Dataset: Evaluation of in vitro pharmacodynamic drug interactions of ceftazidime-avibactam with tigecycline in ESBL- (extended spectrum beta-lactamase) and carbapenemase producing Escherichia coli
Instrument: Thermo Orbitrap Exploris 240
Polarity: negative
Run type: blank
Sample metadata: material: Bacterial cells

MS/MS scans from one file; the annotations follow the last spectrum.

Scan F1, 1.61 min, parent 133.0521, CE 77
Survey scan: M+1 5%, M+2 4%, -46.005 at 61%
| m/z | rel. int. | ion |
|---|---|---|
| 41.015 | 17 |  |
| 41.999 | 10 |  |
| 65.015 | 100 | C3HN2- |
| 91.030 | 17 | C5H3N2- |
| 92.025 | 13 | C4H2N3- |
| 96.903 | 5 |  |
| 106.041 | 45 | C5H4N3- |
| 133.052 | 46 | C6H5N4- precursor |
Scan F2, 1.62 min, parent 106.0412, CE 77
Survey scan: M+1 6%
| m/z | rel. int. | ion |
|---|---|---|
| 41.015 | 33 |  |
| 64.019 | 6 | C4H2N- |
| 65.015 | 7 | C3HN2- |
| 106.041 | 100 | C5H4N3- precursor |
Scan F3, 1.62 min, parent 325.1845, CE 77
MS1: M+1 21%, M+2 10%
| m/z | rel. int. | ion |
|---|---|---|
| 59.014 | 2 | C2H3O2- |
| 71.093 | 1 |  |
| 79.957 | 32 |  |
| 91.072 | 1 |  |
| 119.050 | 9 | C8H7O- |
| 183.012 | 22 | C8H7O3S- |
| 184.021 | 3 |  |
| 209.155 | 1 | C13H21O2- |
| 261.089 | 5 |  |
| 268.098 | 3 |  |
| 302.959 | 1 |  |
| 308.279 | 1 |  |
| 311.898 | 1 |  |
| 325.185 | 100 | C18H29O3S- precursor |
Scan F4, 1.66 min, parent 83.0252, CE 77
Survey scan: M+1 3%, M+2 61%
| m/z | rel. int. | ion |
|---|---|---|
| 40.007 | 16 |  |
| 41.015 | 49 |  |
| 41.999 | 10 | CNO- |
| 68.002 | 6 | C2N2O-• |
| 83.025 | 100 | C3H3N2O- precursor |
Scan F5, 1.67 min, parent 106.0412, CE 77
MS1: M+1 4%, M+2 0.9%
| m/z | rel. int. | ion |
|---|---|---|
| 41.015 | 47 |  |
| 64.019 | 7 | C4H2N- |
| 65.015 | 12 | C3HN2- |
| 73.960 | 3 |  |
| 79.030 | 3 | C4H3N2- |
| 106.041 | 100 | C5H4N3- precursor |
Scan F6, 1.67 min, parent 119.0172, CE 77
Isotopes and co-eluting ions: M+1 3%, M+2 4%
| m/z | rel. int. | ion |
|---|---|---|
| 58.972 | 4 |  |
| 59.967 | 6 |  |
| 60.975 | 14 | CHOS- |
| 76.970 | 53 | CHO2S- |
| 101.007 | 7 | C4H5OS- |
| 119.017 | 100 | C4H7O2S- precursor |
Scan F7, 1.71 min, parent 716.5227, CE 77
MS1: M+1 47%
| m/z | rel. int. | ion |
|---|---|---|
| 78.959 | 12 | O3P- |
| 87.986 | 5 |  |
| 140.013 | 9 |  |
| 158.081 | 6 | C7H12NO3- |
| 174.881 | 6 |  |
| 241.752 | 6 |  |
| 255.233 | 39 | C16H31O2- |
| 281.249 | 100 | C18H33O2- |
| 309.129 | 7 |  |
| 547.106 | 6 |  |
Scan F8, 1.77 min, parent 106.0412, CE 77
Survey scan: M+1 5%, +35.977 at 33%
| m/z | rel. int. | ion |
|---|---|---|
| 41.015 | 25 |  |
| 64.019 | 4 | C4H2N- |
| 65.014 | 5 | C3HN2- |
| 106.041 | 100 | C5H4N3- precursor |
Scan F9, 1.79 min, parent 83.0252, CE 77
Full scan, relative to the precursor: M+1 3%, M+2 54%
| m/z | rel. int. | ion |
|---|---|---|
| 40.007 | 13 |  |
| 41.015 | 36 |  |
| 41.999 | 9 | CNO- |
| 61.904 | 6 |  |
| 83.025 | 100 | C3H3N2O- precursor |
Scan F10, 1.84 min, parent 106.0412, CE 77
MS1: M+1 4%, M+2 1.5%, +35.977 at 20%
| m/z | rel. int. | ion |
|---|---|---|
| 41.015 | 62 |  |
| 64.019 | 12 | C4H2N- |
| 65.015 | 17 | C3HN2- |
| 106.041 | 100 | C5H4N3- precursor |
Scan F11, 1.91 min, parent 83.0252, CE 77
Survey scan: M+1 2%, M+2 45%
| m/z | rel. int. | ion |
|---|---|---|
| 40.007 | 9 |  |
| 41.015 | 37 |  |
| 68.002 | 10 | C2N2O-• |
| 83.025 | 100 | C3H3N2O- precursor |
Scan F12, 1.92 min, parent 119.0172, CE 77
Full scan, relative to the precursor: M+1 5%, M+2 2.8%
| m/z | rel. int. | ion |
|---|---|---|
| 59.967 | 6 |  |
| 60.975 | 12 | CHOS- |
| 76.970 | 59 | CHO2S- |
| 101.007 | 11 | C4H5OS- |
| 104.956 | 7 |  |
| 119.017 | 100 | C4H7O2S- precursor |
Scan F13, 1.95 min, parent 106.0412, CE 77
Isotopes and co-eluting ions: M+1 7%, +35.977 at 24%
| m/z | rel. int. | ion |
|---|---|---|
| 41.015 | 22 |  |
| 57.061 | 1 |  |
| 64.019 | 4 | C4H2N- |
| 65.015 | 5 | C3HN2- |
| 106.041 | 100 | C5H4N3- precursor |
Scan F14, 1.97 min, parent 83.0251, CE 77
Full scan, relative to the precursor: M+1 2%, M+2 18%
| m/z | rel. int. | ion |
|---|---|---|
| 41.015 | 48 |  |
| 41.999 | 10 | CNO- |
| 68.002 | 10 | C2N2O-• |
| 83.025 | 100 | C3H3N2O- precursor |
Scan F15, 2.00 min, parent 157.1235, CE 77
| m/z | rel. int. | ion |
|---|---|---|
| 59.014 | 100 | C2H3O2- |
| 112.922 | 14 |  |
| 157.124 | 42 | C9H17O2- precursor |
Scan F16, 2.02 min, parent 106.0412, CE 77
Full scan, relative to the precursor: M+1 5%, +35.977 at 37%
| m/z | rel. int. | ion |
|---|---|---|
| 41.015 | 69 |  |
| 64.020 | 17 | C4H2N- |
| 65.015 | 15 | C3HN2- |
| 106.041 | 100 | C5H4N3- precursor |
Scan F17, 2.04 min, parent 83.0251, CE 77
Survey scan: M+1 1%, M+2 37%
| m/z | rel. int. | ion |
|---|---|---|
| 40.007 | 12 |  |
| 41.015 | 48 |  |
| 41.999 | 9 | CNO- |
| 68.002 | 10 | C2N2O-• |
| 83.025 | 100 | C3H3N2O- precursor |
Scan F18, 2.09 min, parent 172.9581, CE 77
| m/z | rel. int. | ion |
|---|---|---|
| 76.970 | 16 | CHO2S- |
| 109.983 | 13 |  |
| 154.948 | 100 | C2H3O4S2- |
Scan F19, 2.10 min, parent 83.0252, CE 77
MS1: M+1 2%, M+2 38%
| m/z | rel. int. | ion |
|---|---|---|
| 41.015 | 41 |  |
| 41.999 | 14 | CNO- |
| 45.943 | 9 |  |
| 68.002 | 10 | C2N2O-• |
| 83.025 | 100 | C3H3N2O- precursor |
Scan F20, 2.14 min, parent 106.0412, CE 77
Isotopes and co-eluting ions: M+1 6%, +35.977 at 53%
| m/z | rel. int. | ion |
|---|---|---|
| 41.015 | 32 |  |
| 58.917 | 3 |  |
| 64.020 | 4 | C4H2N- |
| 65.015 | 7 | C3HN2- |
| 106.041 | 100 | C5H4N3- precursor |

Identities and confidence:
F1 (133.0521): Composition C6H5N4-; not identified further.
F2 (106.0412): Ion C5H4N3-, likely [M-H]- of C5H5N3; structure open.
Candidates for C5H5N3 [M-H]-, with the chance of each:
5-ethynyl-1H-imidazol-2-amine, C#Cc1cnc(N)[nH]1 (0.11)
CC(CC#N)=NC#N (in silico) (0.04)
none of these (0.85)
F3 (325.1845): Ion C18H29O3S-, likely [M-H]- of C18H30O3S; structure open. Likely class: Benzene and substituted derivatives.
Candidates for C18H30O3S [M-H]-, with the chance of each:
4-dodecan-3-ylbenzenesulfonic acid, CCCCCCCCCC(CC)c1ccc(S(=O)(=O)O)cc1 (0.14)
2-dodecan-3-ylbenzenesulfonic acid, CCCCCCCCCC(CC)c1ccccc1S(=O)(=O)O (0.05)
4-dodecan-2-ylbenzenesulfonic acid, CCCCCCCCCCC(C)c1ccc(S(=O)(=O)O)cc1 (0.05)
none of these (0.76)
F4 (83.0252): Ion C3H3N2O-, likely [M-H]- of C3H4N2O; structure open.
Candidates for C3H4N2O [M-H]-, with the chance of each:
N-cyanoacetamide, CC(=O)NC#N (0.43)
none of these (0.57)
F5 (106.0412): Ion C5H4N3-, likely [M-H]- of C5H5N3; structure open.
Candidates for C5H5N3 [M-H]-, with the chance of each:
5-ethynyl-1H-imidazol-2-amine, C#Cc1cnc(N)[nH]1 (0.11)
CC(CC#N)=NC#N (in silico) (0.04)
none of these (0.85)
F6 (119.0172): Tentative composition C4H7O2S-.
F7 (716.5227): PE 16:0_18:1, C39H76NO8P, [M-H]-; phosphatidylethanolamine by its class-specific fragments.
F8 (106.0412): Ion C5H4N3-, likely [M-H]- of C5H5N3; structure open.
Candidates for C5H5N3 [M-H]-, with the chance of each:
5-ethynyl-1H-imidazol-2-amine, C#Cc1cnc(N)[nH]1 (0.11)
CC(CC#N)=NC#N (in silico) (0.04)
none of these (0.85)
F9 (83.0252): Ion C3H3N2O-, likely [M-H]- of C3H4N2O; structure open.
Candidates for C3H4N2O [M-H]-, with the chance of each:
N-cyanoacetamide, CC(=O)NC#N (0.24)
none of these (0.76)
F10 (106.0412): Composition C5H4N3-; not identified further.
F11 (83.0252): Ion C3H3N2O-, likely [M-H]- of C3H4N2O; structure open.
Candidates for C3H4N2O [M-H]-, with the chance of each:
N-cyanoacetamide, CC(=O)NC#N (0.43)
none of these (0.57)
F12 (119.0172): Tentative composition C4H7O2S-. Likely class: Sulfonyls.
F13 (106.0412): Ion C5H4N3-, likely [M-H]- of C5H5N3; structure open.
Candidates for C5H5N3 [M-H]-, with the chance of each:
5-ethynyl-1H-imidazol-2-amine, C#Cc1cnc(N)[nH]1 (0.11)
CC(CC#N)=NC#N (in silico) (0.04)
none of these (0.85)
F14 (83.0251): Ion C3H3N2O-, likely [M-H]- of C3H4N2O; structure open.
Candidates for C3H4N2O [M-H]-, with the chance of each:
N-cyanoacetamide, CC(=O)NC#N (0.30)
none of these (0.70)
F15 (157.1235): Ion C9H17O2-, likely [M-H]- of C9H18O2; structure open.
Candidates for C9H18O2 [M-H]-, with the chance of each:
3-ethyl-3,4-dimethylpentanoic acid, CCC(C)(CC(=O)O)C(C)C (0.04)
3,5,5-trimethyl-hexanoic acid, CC(CC(=O)O)CC(C)(C)C (0.04)
Heptyl acetate, CCCCCCCOC(C)=O (0.04)
none of these (0.88)
F16 (106.0412): Composition C5H4N3-; not identified further.
F17 (83.0251): Ion C3H3N2O-, likely [M-H]- of C3H4N2O; structure open.
Candidates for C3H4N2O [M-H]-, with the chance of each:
N-cyanoacetamide, CC(=O)NC#N (0.43)
none of these (0.57)
F18 (172.9581): Ion C2H5O5S2-, likely [M+HCOO]- of CH4O3S2; structure open. Another ion of the same compound would help confirm this.
F19 (83.0252): Ion C3H3N2O-, likely [M-H]- of C3H4N2O; structure open.
Candidates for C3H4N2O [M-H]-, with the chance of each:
N-cyanoacetamide, CC(=O)NC#N (0.30)
none of these (0.70)
F20 (106.0412): Ion C5H4N3-, likely [M-H]- of C5H5N3; structure open.
Candidates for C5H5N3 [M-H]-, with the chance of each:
5-ethynyl-1H-imidazol-2-amine, C#Cc1cnc(N)[nH]1 (0.11)
CC(CC#N)=NC#N (in silico) (0.04)
none of these (0.85)
